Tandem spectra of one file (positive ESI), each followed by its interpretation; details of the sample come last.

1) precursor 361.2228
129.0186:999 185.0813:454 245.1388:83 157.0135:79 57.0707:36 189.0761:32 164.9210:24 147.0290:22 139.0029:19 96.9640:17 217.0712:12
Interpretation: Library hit: Tributyl citrate; C18H32O7; [M+H]+; CCCCOC(=O)CC(O)(CC(=O)OCCCC)C(=O)OCCCC. Eluted at 6.3 min. Energy setting: 27.5.
Annotated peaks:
  57.0707 C4H9+ (piece *CCCC)
  129.0186 C5H5O4+
  157.0135 C6H5O5+
  185.0813 C9H13O4+

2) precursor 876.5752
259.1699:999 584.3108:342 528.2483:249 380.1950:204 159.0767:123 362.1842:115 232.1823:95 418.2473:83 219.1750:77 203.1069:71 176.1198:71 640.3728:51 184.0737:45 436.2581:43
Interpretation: Not annotated. Eluted at 6.3 min. Energy setting: 27.5.

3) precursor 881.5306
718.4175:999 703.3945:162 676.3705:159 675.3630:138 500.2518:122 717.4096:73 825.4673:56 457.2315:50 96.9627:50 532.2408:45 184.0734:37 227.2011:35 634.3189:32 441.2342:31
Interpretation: Not annotated. Eluted at 6.3 min. Energy setting: 27.5.

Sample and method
Sample origin: Homo sapiens
Instrument: Thermo Q Exactive Orbitrap
Preparation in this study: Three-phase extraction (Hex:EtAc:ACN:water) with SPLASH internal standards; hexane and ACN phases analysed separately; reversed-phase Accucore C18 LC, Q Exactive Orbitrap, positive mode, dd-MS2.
Material: adipose tissue
Extract: acetonitrile phase (polar lipids)
Clinical group: healthy
Sample metadata: sample source: Abdominal WAT; chromatography: Reversed phase; Thermo Accucore C18 (150 x 2.1mm,2.6um)
Project: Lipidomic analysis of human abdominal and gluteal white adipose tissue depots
